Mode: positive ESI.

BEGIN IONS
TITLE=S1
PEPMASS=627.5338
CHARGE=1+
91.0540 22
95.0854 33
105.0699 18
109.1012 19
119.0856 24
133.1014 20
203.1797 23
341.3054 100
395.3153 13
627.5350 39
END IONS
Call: The ion is C41H71O4+. Likely class: Glycerolipids. Observed at 1279 s.
Fragment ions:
627.5350: precursor
395.3153: C24H43O4+
341.3054: C21H41O3+
203.1797: C15H23+
133.1014: C10H13+
119.0856: C9H11+
109.1012: C8H13+
105.0699: C8H9+
95.0854: C7H11+
91.0540: C7H7+

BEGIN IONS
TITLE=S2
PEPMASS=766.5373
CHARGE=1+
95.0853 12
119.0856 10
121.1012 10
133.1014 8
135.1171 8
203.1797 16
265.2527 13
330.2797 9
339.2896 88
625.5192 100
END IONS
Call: phosphatidylethanolamine; PE 38:5; C43H76NO8P; [M+H]+. Only the total of carbons and double bonds is known. Observed at 1175 s.
Fragment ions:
625.5192: C41H69O4+
339.2896: C21H39O3+
330.2797: C22H36NO+
265.2527: C18H33O+
203.1797: C15H23+
135.1171: C10H15+
133.1014: C10H13+
121.1012: C9H13+
119.0856: C9H11+
95.0853: C7H11+

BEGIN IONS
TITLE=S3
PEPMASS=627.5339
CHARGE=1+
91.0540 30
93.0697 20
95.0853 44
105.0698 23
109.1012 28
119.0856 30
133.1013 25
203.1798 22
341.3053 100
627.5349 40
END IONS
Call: The ion is C41H71O4+. Observed at 1069 s.
Fragment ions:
627.5349: precursor
341.3053: C21H41O3+
203.1798: C15H23+
133.1013: C10H13+
119.0856: C9H11+
109.1012: C8H13+
105.0698: C8H9+
95.0853: C7H11+
93.0697: C7H9+
91.0540: C7H7+

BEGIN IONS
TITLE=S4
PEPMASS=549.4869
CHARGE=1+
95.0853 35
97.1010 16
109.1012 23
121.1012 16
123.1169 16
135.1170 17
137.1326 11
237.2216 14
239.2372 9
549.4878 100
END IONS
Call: Ion C35H65O4+, likely [M+H-H2O]+ of C35H66O5; structure open. Likely class: Glycerolipids. Observed at 1334 s.
Fragment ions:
549.4878: precursor
239.2372: C16H31O+
237.2216: C16H29O+
137.1326: C10H17+
135.1170: C10H15+
123.1169: C9H15+
121.1012: C9H13+
109.1012: C8H13+
97.1010: C7H13+
95.0853: C7H11+

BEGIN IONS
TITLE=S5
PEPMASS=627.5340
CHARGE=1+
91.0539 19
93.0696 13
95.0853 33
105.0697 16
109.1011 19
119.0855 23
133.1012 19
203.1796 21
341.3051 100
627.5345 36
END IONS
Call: The ion is C41H71O4+. Likely class: Glycerolipids. Observed at 1046 s.
Fragment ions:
627.5345: precursor
341.3051: C21H41O3+
203.1796: C15H23+
133.1012: C10H13+
119.0855: C9H11+
109.1011: C8H13+
105.0697: C8H9+
95.0853: C7H11+
93.0696: C7H9+
91.0539: C7H7+

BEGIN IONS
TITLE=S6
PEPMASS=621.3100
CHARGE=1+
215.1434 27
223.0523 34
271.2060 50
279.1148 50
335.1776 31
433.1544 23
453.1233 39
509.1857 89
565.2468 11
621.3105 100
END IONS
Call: Ion C33H51O7P2+, likely [M+H]+ of C33H50O7P2; structure open. Likely class: Benzene and substituted derivatives. Observed at 780 s.
Fragment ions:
621.3105: precursor
565.2468: C29H43O7P2+
509.1857: C25H35O7P2+
453.1233: C21H27O7P2+
433.1544: C19H31O7P2+
335.1776: C19H28O3P+
279.1148: C15H20O3P+
271.2060: C19H27O+
223.0523: C11H12O3P+
215.1434: C15H19O+
Ranked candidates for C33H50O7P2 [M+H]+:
CC(C)(C)c1ccc(OP2OCC3(CO2)COP(=O)(Oc2ccc(C(C)(C)C)cc2C(C)(C)C)OC3)c(C(C)(C)C)c1: 0.30
CC(C)(C)c1ccc(OP2(=O)OCC3(CO2)COP(=O)(c2ccc(C(C)(C)C)cc2C(C)(C)C)OC3)c(C(C)(C)C)c1 (in silico): 0.04
something else: 0.66

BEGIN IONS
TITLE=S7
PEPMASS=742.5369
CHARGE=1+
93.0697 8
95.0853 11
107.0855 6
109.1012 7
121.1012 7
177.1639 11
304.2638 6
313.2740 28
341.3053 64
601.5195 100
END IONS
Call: Fragments are those of a phosphatidylethanolamine. Mass fits PE 36:3, C41H76NO8P, as [M+H]+. Observed at 1252 s.
Fragment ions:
601.5195: C39H69O4+
341.3053: C21H41O3+
313.2740: C19H37O3+
304.2638: C20H34NO+
177.1639: C13H21+
121.1012: C9H13+
109.1012: C8H13+
107.0855: C8H11+
95.0853: C7H11+
93.0697: C7H9+

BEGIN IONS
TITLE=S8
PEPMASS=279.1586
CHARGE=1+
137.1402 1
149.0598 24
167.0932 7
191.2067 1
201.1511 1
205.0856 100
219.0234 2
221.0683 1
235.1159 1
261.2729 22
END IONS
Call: Ion C16H23O4+, likely [M+H]+ of C16H22O4; structure open. Observed at 1048 s.
Fragment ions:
205.0856: C12H13O3+
149.0598: C9H9O2+
Ranked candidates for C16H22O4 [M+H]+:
Dibutyl phthalate, CCCCOC(=O)c1ccccc1C(=O)OCCCC: 0.22
Diisobutyl phthalate, CC(C)COC(=O)c1ccccc1C(=O)OCC(C)C: 0.03
something else: 0.75

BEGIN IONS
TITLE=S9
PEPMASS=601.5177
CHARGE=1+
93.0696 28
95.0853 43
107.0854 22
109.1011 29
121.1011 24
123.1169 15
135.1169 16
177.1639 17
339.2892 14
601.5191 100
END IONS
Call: Ion C39H69O4+, likely [M+H-H2O]+ of C39H70O5; structure open. Likely class: Glycerolipids. Observed at 972 s.
Fragment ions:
601.5191: precursor
339.2892: C21H39O3+
177.1639: C13H21+
135.1169: C10H15+
123.1169: C9H15+
121.1011: C9H13+
109.1011: C8H13+
107.0854: C8H11+
95.0853: C7H11+
93.0696: C7H9+

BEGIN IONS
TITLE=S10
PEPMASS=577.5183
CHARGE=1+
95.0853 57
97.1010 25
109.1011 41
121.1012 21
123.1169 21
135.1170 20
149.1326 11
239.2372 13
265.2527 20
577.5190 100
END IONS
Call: The ion is C37H69O4+. Likely class: Glycerolipids. Observed at 1033 s.
Fragment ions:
577.5190: precursor
265.2527: C18H33O+
239.2372: C16H31O+
149.1326: C11H17+
135.1170: C10H15+
123.1169: C9H15+
121.1012: C9H13+
109.1011: C8H13+
97.1010: C7H13+
95.0853: C7H11+

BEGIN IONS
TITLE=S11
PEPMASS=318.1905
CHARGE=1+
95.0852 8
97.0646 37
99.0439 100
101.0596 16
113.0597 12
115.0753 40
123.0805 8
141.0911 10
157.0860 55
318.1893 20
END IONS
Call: Ion C15H28NO6+, likely [M+NH4]+ of C15H24O6; structure open. Observed at 817 s.
Fragment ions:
318.1893: precursor
157.0860: C8H13O3+
141.0911: C8H13O2+
123.0805: C8H11O+
115.0753: C6H11O2+
113.0597: C6H9O2+
101.0596: C5H9O2+
99.0439: C5H7O2+
97.0646: C6H9O+
95.0852: C7H11+

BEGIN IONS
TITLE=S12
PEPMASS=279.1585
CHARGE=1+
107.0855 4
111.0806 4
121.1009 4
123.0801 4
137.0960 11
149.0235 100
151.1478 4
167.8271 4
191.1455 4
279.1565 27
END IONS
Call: Ion C16H23O4+, likely [M+H]+ of C16H22O4; structure open. Observed at 1119 s.
Fragment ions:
279.1565: precursor
151.1478: C11H19+
149.0235: C8H5O3+
137.0960: C9H13O+
123.0801: C8H11O+
111.0806: C7H11O+
Ranked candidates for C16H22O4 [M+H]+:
Dibutyl phthalate, CCCCOC(=O)c1ccccc1C(=O)OCCCC: 0.09
Diisobutyl phthalate, CC(C)COC(=O)c1ccccc1C(=O)OCC(C)C: 0.06
Octyl hydrogen phthalate, CCCCCCCCOC(=O)c1ccccc1C(=O)O: 0.05
something else: 0.80

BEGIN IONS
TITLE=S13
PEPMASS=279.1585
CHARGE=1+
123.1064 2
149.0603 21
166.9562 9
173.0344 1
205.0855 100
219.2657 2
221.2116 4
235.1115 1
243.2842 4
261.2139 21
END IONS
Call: The ion is C16H23O4+. Observed at 789 s.
Fragment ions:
205.0855: C12H13O3+
149.0603: C9H9O2+

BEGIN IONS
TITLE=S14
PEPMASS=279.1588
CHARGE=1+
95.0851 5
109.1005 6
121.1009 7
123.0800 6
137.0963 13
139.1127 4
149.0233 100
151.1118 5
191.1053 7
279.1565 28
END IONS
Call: Ion C16H23O4+, likely [M+H]+ of C16H22O4; structure open. Likely class: Benzene and substituted derivatives. Observed at 887 s.
Fragment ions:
279.1565: precursor
151.1118: C10H15O+
149.0233: C8H5O3+
139.1127: C9H15O+
137.0963: C9H13O+
123.0800: C8H11O+
121.1009: C9H13+
109.1005: C8H13+
95.0851: C7H11+
Ranked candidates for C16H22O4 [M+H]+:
Dibutyl phthalate, CCCCOC(=O)c1ccccc1C(=O)OCCCC: 0.30
Diisobutyl phthalate, CC(C)COC(=O)c1ccccc1C(=O)OCC(C)C: 0.07
MEHP, CCCCC(CC)COC(=O)c1ccccc1C(=O)O: 0.06
Octyl hydrogen phthalate, CCCCCCCCOC(=O)c1ccccc1C(=O)O: 0.05
something else: 0.52

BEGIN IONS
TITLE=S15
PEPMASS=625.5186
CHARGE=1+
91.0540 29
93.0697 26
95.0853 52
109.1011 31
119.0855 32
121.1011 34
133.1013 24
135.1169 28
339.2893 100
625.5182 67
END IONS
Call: Ion C41H69O4+, likely [M+H-H2O]+ of C41H70O5; structure open. Likely class: Glycerolipids. Observed at 940 s.
Fragment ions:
625.5182: precursor
339.2893: C21H39O3+
135.1169: C10H15+
133.1013: C10H13+
121.1011: C9H13+
119.0855: C9H11+
109.1011: C8H13+
95.0853: C7H11+
93.0697: C7H9+
91.0540: C7H7+

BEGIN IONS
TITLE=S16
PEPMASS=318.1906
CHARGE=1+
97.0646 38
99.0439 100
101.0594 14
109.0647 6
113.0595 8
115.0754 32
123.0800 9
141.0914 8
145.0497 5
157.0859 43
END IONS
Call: Ion C15H28NO6+, likely [M+NH4]+ of C15H24O6; structure open. Observed at 829 s.
Fragment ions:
157.0859: C8H13O3+
145.0497: C6H9O4+
141.0914: C8H13O2+
123.0800: C8H11O+
115.0754: C6H11O2+
113.0595: C6H9O2+
109.0647: C7H9O+
101.0594: C5H9O2+
99.0439: C5H7O2+
97.0646: C6H9O+

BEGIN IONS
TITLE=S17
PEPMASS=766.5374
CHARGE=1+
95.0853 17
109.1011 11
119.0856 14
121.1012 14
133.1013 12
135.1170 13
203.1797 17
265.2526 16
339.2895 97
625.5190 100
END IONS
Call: The ion is C43H77NO8P+. Likely class: Glycerophospholipids. Observed at 1185 s.
Fragment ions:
625.5190: C41H69O4+
339.2895: C21H39O3+
265.2526: C18H33O+
203.1797: C15H23+
135.1170: C10H15+
133.1013: C10H13+
121.1012: C9H13+
119.0856: C9H11+
109.1011: C8H13+
95.0853: C7H11+

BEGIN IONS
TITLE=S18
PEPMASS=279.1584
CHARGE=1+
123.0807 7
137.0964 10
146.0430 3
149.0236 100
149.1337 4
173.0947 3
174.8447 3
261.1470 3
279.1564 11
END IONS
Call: Ion C16H23O4+, likely [M+H]+ of C16H22O4; structure open. Likely class: Benzene and substituted derivatives. Observed at 1109 s.
Fragment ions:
279.1564: precursor
149.0236: C8H5O3+
137.0964: C9H13O+
123.0807: C8H11O+
Ranked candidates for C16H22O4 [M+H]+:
Dibutyl phthalate, CCCCOC(=O)c1ccccc1C(=O)OCCCC: 0.30
Diisobutyl phthalate, CC(C)COC(=O)c1ccccc1C(=O)OCC(C)C: 0.05
Octyl hydrogen phthalate, CCCCCCCCOC(=O)c1ccccc1C(=O)O: 0.05
something else: 0.60

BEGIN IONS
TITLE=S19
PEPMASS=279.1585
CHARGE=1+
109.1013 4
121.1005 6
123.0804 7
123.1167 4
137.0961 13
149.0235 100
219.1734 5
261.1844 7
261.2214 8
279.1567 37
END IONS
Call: Ion C16H23O4+, likely [M+H]+ of C16H22O4; structure open. Likely class: Benzene and substituted derivatives. Observed at 788 s.
Fragment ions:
279.1567: precursor
149.0235: C8H5O3+
137.0961: C9H13O+
123.1167: C9H15+
123.0804: C8H11O+
121.1005: C9H13+
109.1013: C8H13+
Ranked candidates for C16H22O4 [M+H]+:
Dibutyl phthalate, CCCCOC(=O)c1ccccc1C(=O)OCCCC: 0.07
Octyl hydrogen phthalate, CCCCCCCCOC(=O)c1ccccc1C(=O)O: 0.04
Diisobutyl phthalate, CC(C)COC(=O)c1ccccc1C(=O)OCC(C)C: 0.04
something else: 0.85

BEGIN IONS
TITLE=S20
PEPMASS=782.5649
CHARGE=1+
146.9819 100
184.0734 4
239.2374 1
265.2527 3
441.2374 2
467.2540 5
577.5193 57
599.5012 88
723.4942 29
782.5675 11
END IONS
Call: Lipid PC 34:1 (C42H82NO8P, [M+Na]+); chains and positions are not fixed. Observed at 1243 s.
Fragment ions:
782.5675: precursor
723.4942: C39H73NaO8P+
599.5012: C37H68NaO4+
577.5193: C37H69O4+
467.2540: C23H41NaO6P+
146.9819: C2H5NaO4P+

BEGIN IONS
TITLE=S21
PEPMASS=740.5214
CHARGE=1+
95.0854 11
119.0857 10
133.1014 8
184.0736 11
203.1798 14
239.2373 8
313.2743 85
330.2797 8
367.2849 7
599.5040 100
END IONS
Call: The ion is C41H75NO8P+. Likely class: Glycerophospholipids. Observed at 1167 s.
Fragment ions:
599.5040: C39H67O4+
367.2849: C22H39O4+
330.2797: C22H36NO+
313.2743: C19H37O3+
239.2373: C16H31O+
203.1798: C15H23+
184.0736: C5H15NO4P+
133.1014: C10H13+
119.0857: C9H11+
95.0854: C7H11+

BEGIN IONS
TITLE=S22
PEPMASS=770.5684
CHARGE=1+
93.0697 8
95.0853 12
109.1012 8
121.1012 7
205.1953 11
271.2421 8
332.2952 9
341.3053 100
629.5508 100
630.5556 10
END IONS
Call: [M+H]+ of PE 38:3, C43H80NO8P (rule-based lipid annotation). Only the total of carbons and double bonds is known. Observed at 1333 s.
Fragment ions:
629.5508: C41H73O4+
341.3053: C21H41O3+
332.2952: C22H38NO+
271.2421: C20H31+
205.1953: C15H25+
121.1012: C9H13+
109.1012: C8H13+
95.0853: C7H11+
93.0697: C7H9+

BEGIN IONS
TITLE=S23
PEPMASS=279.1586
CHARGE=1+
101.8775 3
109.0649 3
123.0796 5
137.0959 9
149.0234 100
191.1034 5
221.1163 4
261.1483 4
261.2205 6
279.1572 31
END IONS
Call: Ion C16H23O4+, likely [M+H]+ of C16H22O4; structure open. Likely class: Benzene and substituted derivatives. Observed at 1016 s.
Fragment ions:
279.1572: precursor
261.1483: C16H21O3+
221.1163: C13H17O3+
149.0234: C8H5O3+
137.0959: C9H13O+
123.0796: C8H11O+
Ranked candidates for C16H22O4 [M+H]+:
Dibutyl phthalate, CCCCOC(=O)c1ccccc1C(=O)OCCCC: 0.30
MEHP, CCCCC(CC)COC(=O)c1ccccc1C(=O)O: 0.12
Octyl hydrogen phthalate, CCCCCCCCOC(=O)c1ccccc1C(=O)O: 0.07
Diisobutyl phthalate, CC(C)COC(=O)c1ccccc1C(=O)OCC(C)C: 0.07
something else: 0.44

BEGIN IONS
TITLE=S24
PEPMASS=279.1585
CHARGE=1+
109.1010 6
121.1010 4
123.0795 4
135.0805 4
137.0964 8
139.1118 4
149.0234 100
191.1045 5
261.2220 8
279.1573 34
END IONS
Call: Ion C16H23O4+, likely [M+H]+ of C16H22O4; structure open. Likely class: Benzene and substituted derivatives. Observed at 950 s.
Fragment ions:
279.1573: precursor
149.0234: C8H5O3+
137.0964: C9H13O+
135.0805: C9H11O+
121.1010: C9H13+
109.1010: C8H13+
Ranked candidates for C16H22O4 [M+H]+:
Dibutyl phthalate, CCCCOC(=O)c1ccccc1C(=O)OCCCC: 0.30
Diisobutyl phthalate, CC(C)COC(=O)c1ccccc1C(=O)OCC(C)C: 0.07
MEHP, CCCCC(CC)COC(=O)c1ccccc1C(=O)O: 0.06
Octyl hydrogen phthalate, CCCCCCCCOC(=O)c1ccccc1C(=O)O: 0.05
something else: 0.52

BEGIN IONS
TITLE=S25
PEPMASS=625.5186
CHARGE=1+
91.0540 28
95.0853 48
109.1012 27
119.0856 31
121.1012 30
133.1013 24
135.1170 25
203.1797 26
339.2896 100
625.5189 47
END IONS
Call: The ion is C41H69O4+. Likely class: Glycerolipids. Observed at 1171 s.
Fragment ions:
625.5189: precursor
339.2896: C21H39O3+
203.1797: C15H23+
135.1170: C10H15+
133.1013: C10H13+
121.1012: C9H13+
119.0856: C9H11+
109.1012: C8H13+
95.0853: C7H11+
91.0540: C7H7+

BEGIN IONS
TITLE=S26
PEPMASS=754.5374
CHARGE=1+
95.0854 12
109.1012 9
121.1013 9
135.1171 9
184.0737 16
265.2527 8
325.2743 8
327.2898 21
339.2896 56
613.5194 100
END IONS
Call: The ion is C42H77NO8P+. Likely class: Glycerophospholipids. Observed at 1202 s.
Fragment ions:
613.5194: C40H69O4+
339.2896: C21H39O3+
327.2898: C20H39O3+
325.2743: C20H37O3+
265.2527: C18H33O+
184.0737: C5H15NO4P+
135.1171: C10H15+
121.1013: C9H13+
109.1012: C8H13+
95.0854: C7H11+

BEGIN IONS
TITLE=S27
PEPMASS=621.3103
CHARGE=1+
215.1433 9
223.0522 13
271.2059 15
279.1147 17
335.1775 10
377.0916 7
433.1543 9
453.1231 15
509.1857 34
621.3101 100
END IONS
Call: Ion C33H51O7P2+, likely [M+H]+ of C33H50O7P2; structure open. Likely class: Benzene and substituted derivatives. Observed at 768 s.
Fragment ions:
621.3101: precursor
509.1857: C25H35O7P2+
453.1231: C21H27O7P2+
433.1543: C19H31O7P2+
377.0916: C15H23O7P2+
335.1775: C19H28O3P+
279.1147: C15H20O3P+
271.2059: C19H27O+
223.0522: C11H12O3P+
215.1433: C15H19O+
Ranked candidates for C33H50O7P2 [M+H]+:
CC(C)(C)c1ccc(OP2OCC3(CO2)COP(=O)(Oc2ccc(C(C)(C)C)cc2C(C)(C)C)OC3)c(C(C)(C)C)c1: 0.30
CC(C)(C)c1ccc(OP2(=O)OCC3(CO2)COP(=O)(c2ccc(C(C)(C)C)cc2C(C)(C)C)OC3)c(C(C)(C)C)c1 (in silico): 0.04
something else: 0.66

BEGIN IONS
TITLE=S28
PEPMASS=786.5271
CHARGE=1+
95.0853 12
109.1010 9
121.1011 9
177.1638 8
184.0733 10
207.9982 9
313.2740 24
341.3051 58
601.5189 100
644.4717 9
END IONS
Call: phosphatidylserine; PS 36:3; C42H76NO10P; [M+H]+. Sum composition; the individual chains are not resolved. Observed at 1026 s.
Fragment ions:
601.5189: C39H69O4+
341.3051: C21H41O3+
313.2740: C19H37O3+
177.1638: C13H21+
121.1011: C9H13+
109.1010: C8H13+
95.0853: C7H11+

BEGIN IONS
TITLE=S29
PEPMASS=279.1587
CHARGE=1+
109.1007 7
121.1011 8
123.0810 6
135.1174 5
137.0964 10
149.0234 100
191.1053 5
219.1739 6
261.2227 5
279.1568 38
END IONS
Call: Ion C16H23O4+, likely [M+H]+ of C16H22O4; structure open. Likely class: Benzene and substituted derivatives. Observed at 879 s.
Fragment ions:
279.1568: precursor
149.0234: C8H5O3+
137.0964: C9H13O+
135.1174: C10H15+
123.0810: C8H11O+
121.1011: C9H13+
109.1007: C8H13+
Ranked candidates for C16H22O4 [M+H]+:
Dibutyl phthalate, CCCCOC(=O)c1ccccc1C(=O)OCCCC: 0.30
Diisobutyl phthalate, CC(C)COC(=O)c1ccccc1C(=O)OCC(C)C: 0.07
MEHP, CCCCC(CC)COC(=O)c1ccccc1C(=O)O: 0.06
Octyl hydrogen phthalate, CCCCCCCCOC(=O)c1ccccc1C(=O)O: 0.05
something else: 0.52

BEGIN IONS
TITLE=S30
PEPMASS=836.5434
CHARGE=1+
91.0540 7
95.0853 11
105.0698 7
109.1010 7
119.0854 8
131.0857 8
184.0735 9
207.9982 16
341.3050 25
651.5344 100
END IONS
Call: Fragments are those of a phosphatidylserine. Mass fits PS 40:6, C46H78NO10P, as [M+H]+. Sum composition; the individual chains are not resolved. Observed at 1043 s.
Fragment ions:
341.3050: C21H41O3+
131.0857: C10H11+
119.0854: C9H11+
109.1010: C8H13+
105.0698: C8H9+
95.0853: C7H11+
91.0540: C7H7+

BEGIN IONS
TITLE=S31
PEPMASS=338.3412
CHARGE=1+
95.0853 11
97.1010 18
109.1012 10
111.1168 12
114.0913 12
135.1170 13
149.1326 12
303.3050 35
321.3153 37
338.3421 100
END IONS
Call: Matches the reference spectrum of FA 22:1 amide: C22H43NO, ion [M+H]+. Double-bond position and branching are not determined. Observed at 855 s.
Fragment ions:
338.3421: precursor
321.3153: C22H41O+
303.3050: C22H39+
149.1326: C11H17+
135.1170: C10H15+
114.0913: C6H12NO+
111.1168: C8H15+
109.1012: C8H13+
97.1010: C7H13+

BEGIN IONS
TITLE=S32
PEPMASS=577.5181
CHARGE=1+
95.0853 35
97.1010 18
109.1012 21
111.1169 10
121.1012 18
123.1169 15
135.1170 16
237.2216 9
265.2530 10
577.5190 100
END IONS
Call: The ion is C37H69O4+. Observed at 1022 s.
Fragment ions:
577.5190: precursor
265.2530: C18H33O+
237.2216: C16H29O+
135.1170: C10H15+
123.1169: C9H15+
121.1012: C9H13+
111.1169: C8H15+
109.1012: C8H13+
97.1010: C7H13+
95.0853: C7H11+

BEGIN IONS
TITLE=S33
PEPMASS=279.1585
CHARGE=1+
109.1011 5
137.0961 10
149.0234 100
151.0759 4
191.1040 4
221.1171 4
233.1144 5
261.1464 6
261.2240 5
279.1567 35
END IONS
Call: Ion C16H23O4+, likely [M+H]+ of C16H22O4; structure open. Likely class: Benzene and substituted derivatives. Observed at 928 s.
Fragment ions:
279.1567: precursor
221.1171: C13H17O3+
151.0759: C9H11O2+
149.0234: C8H5O3+
137.0961: C9H13O+
109.1011: C8H13+
Ranked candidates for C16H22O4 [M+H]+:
Dibutyl phthalate, CCCCOC(=O)c1ccccc1C(=O)OCCCC: 0.30
Diisobutyl phthalate, CC(C)COC(=O)c1ccccc1C(=O)OCC(C)C: 0.07
MEHP, CCCCC(CC)COC(=O)c1ccccc1C(=O)O: 0.06
Octyl hydrogen phthalate, CCCCCCCCOC(=O)c1ccccc1C(=O)O: 0.05
something else: 0.52

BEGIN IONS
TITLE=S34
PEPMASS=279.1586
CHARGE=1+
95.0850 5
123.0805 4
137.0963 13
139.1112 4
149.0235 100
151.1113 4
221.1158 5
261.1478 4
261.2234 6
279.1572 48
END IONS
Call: The ion is C16H23O4+. Likely class: Benzene and substituted derivatives. Observed at 825 s.
Fragment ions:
279.1572: precursor
261.1478: C16H21O3+
151.1113: C10H15O+
149.0235: C8H5O3+
139.1112: C9H15O+
137.0963: C9H13O+
123.0805: C8H11O+
95.0850: C7H11+

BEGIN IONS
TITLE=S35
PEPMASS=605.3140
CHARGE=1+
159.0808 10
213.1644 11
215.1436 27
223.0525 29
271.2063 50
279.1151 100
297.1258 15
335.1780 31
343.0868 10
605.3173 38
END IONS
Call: Formula C33H50O6P2, ion [M+H]+. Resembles Bis (2,4-di-tert-butylphenyl) pentaerythritol diphosphite (CC(C)(C)c1ccc(OP2OCC3(CO2)COP(Oc2ccc(C(C)(C)C)cc2C(C)(C)C)OC3)c(C(C)(C)C)c1) but not peak for peak; possibly an isomer. Observed at 1228 s.
Fragment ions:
605.3173: precursor
335.1780: C19H28O3P+
279.1151: C15H20O3P+
271.2063: C19H27O+
223.0525: C11H12O3P+
215.1436: C15H19O+
213.1644: C16H21+
159.0808: C11H11O+

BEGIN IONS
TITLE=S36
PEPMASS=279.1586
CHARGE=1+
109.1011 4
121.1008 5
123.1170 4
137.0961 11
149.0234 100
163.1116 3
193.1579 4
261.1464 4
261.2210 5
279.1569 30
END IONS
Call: Ion C16H23O4+, likely [M+H]+ of C16H22O4; structure open. Observed at 997 s.
Fragment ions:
279.1569: precursor
149.0234: C8H5O3+
137.0961: C9H13O+
121.1008: C9H13+
Ranked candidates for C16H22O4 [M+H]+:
Dibutyl phthalate, CCCCOC(=O)c1ccccc1C(=O)OCCCC: 0.30
Diisobutyl phthalate, CC(C)COC(=O)c1ccccc1C(=O)OCC(C)C: 0.07
MEHP, CCCCC(CC)COC(=O)c1ccccc1C(=O)O: 0.06
Octyl hydrogen phthalate, CCCCCCCCOC(=O)c1ccccc1C(=O)O: 0.05
something else: 0.52

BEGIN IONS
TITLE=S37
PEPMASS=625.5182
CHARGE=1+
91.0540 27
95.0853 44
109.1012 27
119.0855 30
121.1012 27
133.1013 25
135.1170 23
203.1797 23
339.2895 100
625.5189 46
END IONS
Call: Ion C41H69O4+, likely [M+H-H2O]+ of C41H70O5; structure open. Observed at 917 s.
Fragment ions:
625.5189: precursor
339.2895: C21H39O3+
203.1797: C15H23+
135.1170: C10H15+
133.1013: C10H13+
121.1012: C9H13+
119.0855: C9H11+
109.1012: C8H13+
95.0853: C7H11+
91.0540: C7H7+

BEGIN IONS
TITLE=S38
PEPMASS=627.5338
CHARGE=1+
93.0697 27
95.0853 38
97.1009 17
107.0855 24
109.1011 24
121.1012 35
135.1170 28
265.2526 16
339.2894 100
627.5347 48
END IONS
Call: Ion C41H71O4+, likely [M+H-H2O]+ of C41H72O5; structure open. Likely class: Glycerolipids. Observed at 1018 s.
Fragment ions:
627.5347: precursor
339.2894: C21H39O3+
265.2526: C18H33O+
135.1170: C10H15+
121.1012: C9H13+
109.1011: C8H13+
107.0855: C8H11+
97.1009: C7H13+
95.0853: C7H11+
93.0697: C7H9+

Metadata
Organism or sample type: Homo sapiens
Acquired on: LTQ Orbitrap Velos
Material: hepatocarcinoma cell line cells
Time: 8 h
Extract: chloroform/methanol lipid phase (MPLEx)
Method: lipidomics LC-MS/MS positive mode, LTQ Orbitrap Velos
Treatment: Ebola virus infection
Project: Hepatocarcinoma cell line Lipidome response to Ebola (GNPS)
Keywords: omics, lipidomics, Ebola
